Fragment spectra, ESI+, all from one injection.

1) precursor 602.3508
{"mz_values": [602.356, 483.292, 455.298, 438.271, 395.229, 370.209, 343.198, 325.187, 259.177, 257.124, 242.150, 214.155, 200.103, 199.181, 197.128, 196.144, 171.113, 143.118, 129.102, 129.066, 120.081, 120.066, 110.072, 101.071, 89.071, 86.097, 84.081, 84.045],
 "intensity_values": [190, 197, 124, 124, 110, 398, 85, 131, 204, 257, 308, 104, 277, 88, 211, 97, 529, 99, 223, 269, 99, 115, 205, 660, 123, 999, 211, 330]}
Likely formula C26H47N7O9 ([M+H]+, ion C26H48N7O9+). Confidence 0.99. RT = 207 s.
Peak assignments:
  602.356 C26H48N7O9+ precursor
  483.292 C22H39N6O6+
  259.177 C11H23N4O3+
  242.150 C11H20N3O3+
  214.155 C10H20N3O2+
  200.103 C8H14N3O3+
  199.181 C11H23N2O+
  197.128 C10H17N2O2+
  196.144 C10H18N3O+
  171.113 C8H15N2O2+
  143.118 C7H15N2O+
  129.066 C5H9N2O2+
  110.072 C5H8N3+
  101.071 C4H9N2O+
  89.071 C3H9N2O+
  86.097 C5H12N+
  84.081 C5H10N+
  84.045 C4H6NO+

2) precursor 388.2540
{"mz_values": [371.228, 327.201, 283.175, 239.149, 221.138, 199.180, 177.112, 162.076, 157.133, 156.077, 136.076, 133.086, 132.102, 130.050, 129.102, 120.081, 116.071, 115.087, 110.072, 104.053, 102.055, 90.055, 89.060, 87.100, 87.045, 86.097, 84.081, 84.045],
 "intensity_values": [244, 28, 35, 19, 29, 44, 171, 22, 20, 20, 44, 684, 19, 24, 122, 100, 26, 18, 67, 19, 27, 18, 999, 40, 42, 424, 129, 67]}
Composition C16H38NO9+; not identified further. Confidence 0.99. RT = 208 s.
Peak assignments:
  371.228 C16H35O9+
  177.112 C8H17O4+
  133.086 C6H13O3+
  89.060 C4H9O2+
  87.045 C4H7O2+

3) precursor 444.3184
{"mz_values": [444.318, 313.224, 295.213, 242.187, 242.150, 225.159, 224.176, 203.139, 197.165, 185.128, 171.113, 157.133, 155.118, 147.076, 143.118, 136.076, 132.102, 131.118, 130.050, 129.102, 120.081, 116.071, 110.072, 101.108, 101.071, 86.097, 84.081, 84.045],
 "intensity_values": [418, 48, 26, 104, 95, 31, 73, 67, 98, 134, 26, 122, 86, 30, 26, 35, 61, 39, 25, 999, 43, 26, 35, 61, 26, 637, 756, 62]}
Likely formula C21H41N5O5 ([M+H]+, ion C21H42N5O5+). Confidence 0.92. RT = 209 s.
Peak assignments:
  444.318 C21H42N5O5+ precursor
  313.224 C15H29N4O3+
  242.187 C12H24N3O2+
  242.150 C11H20N3O3+
  224.176 C12H22N3O+
  203.139 C9H19N2O3+
  197.165 C11H21N2O+
  185.128 C9H17N2O2+
  157.133 C8H17N2O+
  155.118 C8H15N2O+
  132.102 C6H14NO2+
  101.108 C5H13N2+
  86.097 C5H12N+
  84.081 C5H10N+
  84.045 C4H6NO+

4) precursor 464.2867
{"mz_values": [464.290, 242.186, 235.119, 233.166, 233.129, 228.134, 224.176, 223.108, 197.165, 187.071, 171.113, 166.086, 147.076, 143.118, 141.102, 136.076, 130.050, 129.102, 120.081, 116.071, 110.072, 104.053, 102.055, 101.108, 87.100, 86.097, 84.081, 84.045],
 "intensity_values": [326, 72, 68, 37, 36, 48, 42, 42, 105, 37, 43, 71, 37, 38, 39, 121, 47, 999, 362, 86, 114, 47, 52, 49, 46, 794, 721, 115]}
Composition C23H38N5O5+; not identified further. Class: Polypeptides. Confidence 0.99. RT = 212 s.
Peak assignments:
  464.290 C23H38N5O5+ precursor
  242.186 C12H24N3O2+
  235.119 C11H15N4O2+
  228.134 C10H18N3O3+
  224.176 C12H22N3O+
  223.108 C11H15N2O3+
  197.165 C11H21N2O+
  171.113 C8H15N2O2+
  166.086 C9H12NO2+
  136.076 C8H10NO+
  130.050 C5H8NO3+
  116.071 C5H10NO2+
  110.072 C5H8N3+
  102.055 C4H8NO2+
  101.108 C5H13N2+
  86.097 C5H12N+
  84.081 C5H10N+
  84.045 C4H6NO+

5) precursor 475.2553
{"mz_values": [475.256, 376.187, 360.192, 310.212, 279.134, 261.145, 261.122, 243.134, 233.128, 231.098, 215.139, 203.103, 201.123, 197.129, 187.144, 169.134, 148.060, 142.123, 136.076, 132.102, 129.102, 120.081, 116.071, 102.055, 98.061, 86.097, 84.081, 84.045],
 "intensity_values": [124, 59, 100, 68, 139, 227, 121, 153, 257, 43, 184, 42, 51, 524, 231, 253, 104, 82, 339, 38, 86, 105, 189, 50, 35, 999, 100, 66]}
Likely formula C24H34N4O6 ([M+H]+, ion C24H35N4O6+). Confidence 0.99. RT = 213 s.
Peak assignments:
  475.256 C24H35N4O6+ precursor
  376.187 C19H26N3O5+
  360.192 C19H26N3O4+
  310.212 C16H28N3O3+
  279.134 C14H19N2O4+
  261.145 C11H21N2O5+
  243.134 C11H19N2O4+
  233.128 C13H17N2O2+
  231.098 C9H15N2O5+
  215.139 C10H19N2O3+
  203.103 C8H15N2O4+
  201.123 C9H17N2O3+
  197.129 C10H17N2O2+
  187.144 C9H19N2O2+
  169.134 C9H17N2O+
  148.060 C5H10NO4+
  142.123 C8H16NO+
  136.076 C8H10NO+
  116.071 C5H10NO2+
  102.055 C4H8NO2+
  86.097 C5H12N+
  84.081 C5H10N+
  84.045 C4H6NO+
Chance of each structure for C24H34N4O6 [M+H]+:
  CC(C)C(N)C(=O)N1CCCC1C(=O)NC(Cc1ccc(O)cc1)C(=O)N1CCCC1C(=O)O (in silico) 15%
  none of these 85%

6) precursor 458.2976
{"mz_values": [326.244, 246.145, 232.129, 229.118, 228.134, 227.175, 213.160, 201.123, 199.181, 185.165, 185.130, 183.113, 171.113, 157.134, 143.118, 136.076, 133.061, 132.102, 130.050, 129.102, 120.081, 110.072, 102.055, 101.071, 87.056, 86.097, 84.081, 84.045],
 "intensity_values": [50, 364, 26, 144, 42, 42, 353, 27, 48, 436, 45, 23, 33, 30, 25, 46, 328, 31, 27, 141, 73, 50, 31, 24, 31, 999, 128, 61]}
Likely formula C21H39N5O6 ([M+H]+, ion C21H40N5O6+). Confidence 0.96. RT = 214 s.
Peak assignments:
  326.244 C17H32N3O3+
  246.145 C10H20N3O4+
  229.118 C10H17N2O4+
  228.134 C10H18N3O3+
  227.175 C12H23N2O2+
  213.160 C11H21N2O2+
  199.181 C11H23N2O+
  185.165 C10H21N2O+
  185.130 C9H17N2O2+
  136.076 C8H10NO+
  133.061 C4H9N2O3+
  110.072 C5H8N3+
  86.097 C5H12N+
  84.081 C5H10N+
  84.045 C4H6NO+

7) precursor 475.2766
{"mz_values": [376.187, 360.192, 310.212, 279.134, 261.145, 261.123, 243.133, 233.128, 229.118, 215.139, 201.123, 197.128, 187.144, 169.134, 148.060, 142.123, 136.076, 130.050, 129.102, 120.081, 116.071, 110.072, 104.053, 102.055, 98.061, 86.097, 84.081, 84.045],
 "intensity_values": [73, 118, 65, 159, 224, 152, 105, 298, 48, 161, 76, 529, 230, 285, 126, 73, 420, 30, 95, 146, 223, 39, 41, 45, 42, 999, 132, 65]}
Likely formula C21H38N4O8 ([M+H]+, ion C21H39N4O8+). Confidence 0.99. RT = 214 s.
Peak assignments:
  376.187 C19H26N3O5+
  360.192 C19H26N3O4+
  310.212 C16H28N3O3+
  261.145 C11H21N2O5+
  243.133 C11H19N2O4+
  233.128 C13H17N2O2+
  229.118 C10H17N2O4+
  215.139 C10H19N2O3+
  201.123 C9H17N2O3+
  197.128 C10H17N2O2+
  187.144 C9H19N2O2+
  169.134 C9H17N2O+
  148.060 C5H10NO4+
  142.123 C8H16NO+
  136.076 C8H10NO+
  116.071 C5H10NO2+
  102.055 C4H8NO2+
  98.061 C5H8NO+
  86.097 C5H12N+
  84.081 C5H10N+
  84.045 C4H6NO+

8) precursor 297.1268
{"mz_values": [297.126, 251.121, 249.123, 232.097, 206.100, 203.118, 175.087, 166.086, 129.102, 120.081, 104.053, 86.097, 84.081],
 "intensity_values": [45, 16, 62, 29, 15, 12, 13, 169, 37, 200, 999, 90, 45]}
Formula C14H20N2O3S, ion [M+H]+. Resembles H-Met-Phe-OH (CSCCC(N)C(=O)NC(Cc1ccccc1)C(=O)O) but not peak for peak; possibly an isomer. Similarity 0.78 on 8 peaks. RT = 217 s.
Peak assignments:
  297.126 C14H21N2O3S+ precursor
  251.121 C13H19N2OS+
  249.123 C13H17N2O3+
  232.097 C13H14NO3+
  206.100 C12H16NS+
  203.118 C12H15N2O+
  175.087 C10H11N2O+
  166.086 C9H12NO2+
  104.053 C4H10NS+
  86.097 C5H12N+
  84.081 C5H10N+

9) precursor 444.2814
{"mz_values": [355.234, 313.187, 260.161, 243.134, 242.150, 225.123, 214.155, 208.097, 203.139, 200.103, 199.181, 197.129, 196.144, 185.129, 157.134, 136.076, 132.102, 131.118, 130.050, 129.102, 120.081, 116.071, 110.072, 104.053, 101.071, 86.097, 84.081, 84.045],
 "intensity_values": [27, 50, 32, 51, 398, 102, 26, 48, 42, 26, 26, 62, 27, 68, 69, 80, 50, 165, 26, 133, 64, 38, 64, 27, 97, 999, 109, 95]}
Likely formula C20H37N5O6 ([M+H]+, ion C20H38N5O6+). Confidence 0.92. RT = 218 s.
Peak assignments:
  313.187 C14H25N4O4+
  243.134 C11H19N2O4+
  242.150 C11H20N3O3+
  225.123 C11H17N2O3+
  208.097 C11H14NO3+
  203.139 C9H19N2O3+
  197.129 C10H17N2O2+
  185.129 C9H17N2O2+
  157.134 C8H17N2O+
  136.076 C8H10NO+
  132.102 C6H14NO2+
  131.118 C6H15N2O+
  110.072 C5H8N3+
  101.071 C4H9N2O+
  86.097 C5H12N+
  84.081 C5H10N+
  84.045 C4H6NO+

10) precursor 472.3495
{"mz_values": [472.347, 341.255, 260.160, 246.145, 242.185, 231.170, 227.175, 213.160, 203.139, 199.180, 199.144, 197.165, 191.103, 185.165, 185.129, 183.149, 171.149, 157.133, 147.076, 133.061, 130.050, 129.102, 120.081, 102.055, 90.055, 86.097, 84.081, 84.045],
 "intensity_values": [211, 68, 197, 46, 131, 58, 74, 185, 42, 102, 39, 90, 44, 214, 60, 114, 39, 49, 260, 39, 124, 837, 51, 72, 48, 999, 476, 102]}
Likely formula C23H45N5O5 ([M+H]+, ion C23H46N5O5+). Confidence 0.94. RT = 220 s.
Peak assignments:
  472.347 C23H46N5O5+ precursor
  341.255 C17H33N4O3+
  260.160 C11H22N3O4+
  246.145 C10H20N3O4+
  231.170 C11H23N2O3+
  227.175 C12H23N2O2+
  213.160 C11H21N2O2+
  203.139 C9H19N2O3+
  199.180 C11H23N2O+
  197.165 C11H21N2O+
  191.103 C7H15N2O4+
  185.165 C10H21N2O+
  185.129 C9H17N2O2+
  183.149 C10H19N2O+
  157.133 C8H17N2O+
  147.076 C5H11N2O3+
  130.050 C5H8NO3+
  102.055 C4H8NO2+
  90.055 C3H8NO2+
  86.097 C5H12N+
  84.081 C5H10N+
  84.045 C4H6NO+

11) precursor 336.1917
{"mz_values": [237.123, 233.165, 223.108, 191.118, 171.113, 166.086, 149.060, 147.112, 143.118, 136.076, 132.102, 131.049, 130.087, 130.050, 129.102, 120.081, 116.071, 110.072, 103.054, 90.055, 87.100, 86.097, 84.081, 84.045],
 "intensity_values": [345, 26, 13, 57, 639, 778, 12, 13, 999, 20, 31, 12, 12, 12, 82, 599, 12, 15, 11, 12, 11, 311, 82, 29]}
Likely formula C17H25N3O4 ([M+H]+, ion C17H26N3O4+). Confidence 0.99. RT = 222 s.
Peak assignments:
  237.123 C12H17N2O3+
  191.118 C11H15N2O+
  171.113 C8H15N2O2+
  166.086 C9H12NO2+
  143.118 C7H15N2O+
  86.097 C5H12N+
  84.081 C5H10N+
Chance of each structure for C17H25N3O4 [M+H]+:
  Gly-Leu-Phe, CC(C)CC(NC(=O)CN)C(=O)NC(Cc1ccccc1)C(=O)O 20%
  Leu-Gly-Phe, CC(C)CC(N)C(=O)NCC(=O)NC(Cc1ccccc1)C(=O)O 5%
  Val-Ala-Phe, CC(NC(=O)C(N)C(C)C)C(=O)NC(Cc1ccccc1)C(=O)O 4%
  none of these 71%

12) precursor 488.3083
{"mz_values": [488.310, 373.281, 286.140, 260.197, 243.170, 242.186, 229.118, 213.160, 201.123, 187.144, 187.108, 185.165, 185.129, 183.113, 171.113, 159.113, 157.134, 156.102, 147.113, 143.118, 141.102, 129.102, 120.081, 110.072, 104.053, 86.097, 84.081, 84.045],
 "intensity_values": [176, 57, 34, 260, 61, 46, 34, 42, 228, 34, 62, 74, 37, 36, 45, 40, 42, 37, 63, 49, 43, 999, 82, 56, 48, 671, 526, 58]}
Likely formula C22H41N5O7 ([M+H]+, ion C22H42N5O7+). Confidence 0.96. RT = 224 s.
Peak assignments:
  488.310 C22H42N5O7+ precursor
  373.281 C18H37N4O4+
  260.197 C12H26N3O3+
  243.170 C12H23N2O3+
  242.186 C12H24N3O2+
  213.160 C11H21N2O2+
  201.123 C9H17N2O3+
  187.108 C8H15N2O3+
  185.165 C10H21N2O+
  171.113 C8H15N2O2+
  159.113 C7H15N2O2+
  157.134 C8H17N2O+
  147.113 C6H15N2O2+
  143.118 C7H15N2O+
  141.102 C7H13N2O+
  110.072 C5H8N3+
  86.097 C5H12N+
  84.081 C5H10N+
  84.045 C4H6NO+

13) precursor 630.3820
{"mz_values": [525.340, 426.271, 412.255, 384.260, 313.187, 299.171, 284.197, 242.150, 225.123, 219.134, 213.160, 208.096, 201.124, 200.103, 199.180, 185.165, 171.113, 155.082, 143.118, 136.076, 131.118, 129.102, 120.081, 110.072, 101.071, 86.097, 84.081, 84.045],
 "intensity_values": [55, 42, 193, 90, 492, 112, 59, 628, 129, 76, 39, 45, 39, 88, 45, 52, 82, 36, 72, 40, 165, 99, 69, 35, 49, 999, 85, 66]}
Likely formula C28H51N7O9 ([M+H]+, ion C28H52N7O9+). Confidence 1.00. RT = 225 s.
Peak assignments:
  525.340 C25H45N6O6+
  284.197 C14H26N3O3+
  242.150 C11H20N3O3+
  225.123 C11H17N2O3+
  219.134 C9H19N2O4+
  208.096 C11H14NO3+
  200.103 C8H14N3O3+
  199.180 C11H23N2O+
  185.165 C10H21N2O+
  171.113 C8H15N2O2+
  143.118 C7H15N2O+
  136.076 C8H10NO+
  131.118 C6H15N2O+
  101.071 C4H9N2O+
  86.097 C5H12N+
  84.081 C5H10N+
  84.045 C4H6NO+

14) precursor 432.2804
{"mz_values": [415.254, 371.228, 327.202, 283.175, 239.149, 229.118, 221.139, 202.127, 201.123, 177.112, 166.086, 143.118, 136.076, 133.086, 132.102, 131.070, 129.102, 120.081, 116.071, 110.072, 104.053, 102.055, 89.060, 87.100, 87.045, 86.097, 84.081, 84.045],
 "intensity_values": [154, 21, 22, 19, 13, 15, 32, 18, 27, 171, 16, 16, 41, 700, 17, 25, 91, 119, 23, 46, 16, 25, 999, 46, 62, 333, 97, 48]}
Composition C18H42NO10+; not identified further. Confidence 1.00. RT = 226 s.
Peak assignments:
  415.254 C18H39O10+
  177.112 C8H17O4+
  133.086 C6H13O3+
  89.060 C4H9O2+
  87.045 C4H7O2+

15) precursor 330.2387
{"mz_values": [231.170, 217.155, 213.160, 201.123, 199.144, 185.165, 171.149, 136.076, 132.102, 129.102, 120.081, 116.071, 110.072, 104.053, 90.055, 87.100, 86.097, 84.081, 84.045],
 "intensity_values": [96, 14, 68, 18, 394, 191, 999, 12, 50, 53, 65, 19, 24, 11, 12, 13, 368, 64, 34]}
Likely formula C16H31N3O4 ([M+H]+, ion C16H32N3O4+). Confidence 0.99. RT = 226 s.
Peak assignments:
  231.170 C11H23N2O3+
  213.160 C11H21N2O2+
  199.144 C10H19N2O2+
  185.165 C10H21N2O+
  171.149 C9H19N2O+
  132.102 C6H14NO2+
  86.097 C5H12N+
  84.081 C5H10N+
Chance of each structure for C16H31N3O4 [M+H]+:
  Val-Val-Ile, CCC(C)C(NC(=O)C(NC(=O)C(N)C(C)C)C(C)C)C(=O)O 25%
  Val-Val-Leu, CC(C)CC(NC(=O)C(NC(=O)C(N)C(C)C)C(C)C)C(=O)O 16%
  none of these 59%

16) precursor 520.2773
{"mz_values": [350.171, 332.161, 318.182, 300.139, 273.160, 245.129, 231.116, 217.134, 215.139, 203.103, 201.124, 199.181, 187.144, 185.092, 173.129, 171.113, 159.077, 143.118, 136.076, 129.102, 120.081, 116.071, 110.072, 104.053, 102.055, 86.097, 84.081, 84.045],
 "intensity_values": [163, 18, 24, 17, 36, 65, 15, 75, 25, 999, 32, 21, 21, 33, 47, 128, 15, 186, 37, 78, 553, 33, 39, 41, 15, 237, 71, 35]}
Likely formula C25H37N5O7 ([M+H]+, ion C25H38N5O7+). Class: Polypeptides. Confidence 0.94. RT = 229 s.
Peak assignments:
  350.171 C17H24N3O5+
  245.129 C14H17N2O2+
  217.134 C13H17N2O+
  203.103 C8H15N2O4+
  173.129 C8H17N2O2+
  171.113 C8H15N2O2+
  143.118 C7H15N2O+
  86.097 C5H12N+
  84.081 C5H10N+

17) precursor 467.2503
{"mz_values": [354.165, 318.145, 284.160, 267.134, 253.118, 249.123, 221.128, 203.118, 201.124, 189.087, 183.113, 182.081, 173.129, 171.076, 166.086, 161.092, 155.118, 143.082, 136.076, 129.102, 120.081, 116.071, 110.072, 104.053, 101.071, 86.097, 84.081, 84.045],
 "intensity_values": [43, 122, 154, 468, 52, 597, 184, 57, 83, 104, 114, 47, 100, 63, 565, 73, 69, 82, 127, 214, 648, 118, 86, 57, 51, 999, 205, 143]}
Likely formula C22H34N4O7 ([M+H]+, ion C22H35N4O7+). Confidence 0.97. RT = 232 s.
Peak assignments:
  318.145 C16H20N3O4+
  284.160 C13H22N3O4+
  267.134 C13H19N2O4+
  253.118 C12H17N2O4+
  249.123 C13H17N2O3+
  221.128 C12H17N2O2+
  203.118 C12H15N2O+
  201.124 C9H17N2O3+
  189.087 C7H13N2O4+
  183.113 C9H15N2O2+
  182.081 C9H12NO3+
  173.129 C8H17N2O2+
  171.076 C7H11N2O3+
  166.086 C9H12NO2+
  161.092 C6H13N2O3+
  155.118 C8H15N2O+
  143.082 C6H11N2O2+
  136.076 C8H10NO+
  116.071 C5H10NO2+
  110.072 C5H8N3+
  101.071 C4H9N2O+
  86.097 C5H12N+
  84.081 C5H10N+
  84.045 C4H6NO+
Chance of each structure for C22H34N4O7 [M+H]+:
  CC(C)CC(N)C(=O)NC(CO)C(=O)NC(C(=O)NC(Cc1ccccc1)C(=O)O)C(C)O (in silico) 10%
  CCC(C)C(N)C(=O)NC(CO)C(=O)NC(C(=O)NC(Cc1ccccc1)C(=O)O)C(C)O (in silico) 4%
  none of these 86%

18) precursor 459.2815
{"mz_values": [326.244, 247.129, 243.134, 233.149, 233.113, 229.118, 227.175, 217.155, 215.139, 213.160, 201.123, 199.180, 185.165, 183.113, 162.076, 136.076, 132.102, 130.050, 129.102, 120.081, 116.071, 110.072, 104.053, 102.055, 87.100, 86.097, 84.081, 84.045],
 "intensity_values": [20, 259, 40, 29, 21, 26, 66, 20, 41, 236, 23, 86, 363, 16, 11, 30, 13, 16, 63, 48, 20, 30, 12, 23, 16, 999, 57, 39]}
Composition C21H39N4O7+; not identified further. Confidence 1.00. RT = 232 s.
Peak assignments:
  247.129 C10H19N2O5+
  243.134 C11H19N2O4+
  227.175 C12H23N2O2+
  215.139 C10H19N2O3+
  213.160 C11H21N2O2+
  199.180 C11H23N2O+
  185.165 C10H21N2O+
  86.097 C5H12N+
  84.081 C5H10N+

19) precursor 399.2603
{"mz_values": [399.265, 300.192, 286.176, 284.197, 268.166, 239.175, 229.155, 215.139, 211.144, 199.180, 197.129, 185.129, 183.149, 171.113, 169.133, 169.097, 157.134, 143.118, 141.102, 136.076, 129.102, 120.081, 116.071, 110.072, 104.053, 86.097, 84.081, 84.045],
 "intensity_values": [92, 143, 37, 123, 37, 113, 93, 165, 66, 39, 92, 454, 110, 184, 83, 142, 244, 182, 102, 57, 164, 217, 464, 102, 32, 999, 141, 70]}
Likely formula C19H34N4O5 ([M+H]+, ion C19H35N4O5+). Confidence 0.96. RT = 234 s.
Peak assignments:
  399.265 C19H35N4O5+ precursor
  300.192 C14H26N3O4+
  284.197 C14H26N3O3+
  239.175 C13H23N2O2+
  229.155 C11H21N2O3+
  215.139 C10H19N2O3+
  211.144 C11H19N2O2+
  197.129 C10H17N2O2+
  185.129 C9H17N2O2+
  183.149 C10H19N2O+
  171.113 C8H15N2O2+
  169.133 C9H17N2O+
  169.097 C8H13N2O2+
  157.134 C8H17N2O+
  143.118 C7H15N2O+
  141.102 C7H13N2O+
  136.076 C8H10NO+
  116.071 C5H10NO2+
  110.072 C5H8N3+
  86.097 C5H12N+
  84.081 C5H10N+
  84.045 C4H6NO+

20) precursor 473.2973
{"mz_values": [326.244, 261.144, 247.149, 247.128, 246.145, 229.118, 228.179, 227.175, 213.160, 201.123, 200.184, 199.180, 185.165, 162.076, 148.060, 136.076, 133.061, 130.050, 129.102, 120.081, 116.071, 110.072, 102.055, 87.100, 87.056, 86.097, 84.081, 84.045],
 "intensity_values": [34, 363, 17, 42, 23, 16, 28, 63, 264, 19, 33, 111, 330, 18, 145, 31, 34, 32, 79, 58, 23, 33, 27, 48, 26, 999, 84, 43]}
Likely formula C22H40N4O7 ([M+H]+, ion C22H41N4O7+). Confidence 0.97. RT = 236 s.
Peak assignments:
  261.144 C11H21N2O5+
  227.175 C12H23N2O2+
  213.160 C11H21N2O2+
  199.180 C11H23N2O+
  185.165 C10H21N2O+
  148.060 C5H10NO4+
  86.097 C5H12N+
  84.081 C5H10N+
  84.045 C4H6NO+

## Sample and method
Source given for the study: Lingulodinium
Instrument: Q Exactive
This injection: setting: coastal pier, red tide bloom; method: positive mode; material: seawater dissolved organic matter (PPL extracted)
Data set: Environmental Metabolomics from Red Tide, Spring 2020 at Scripps Pier (San Diego, Southern California), TOM + SSA
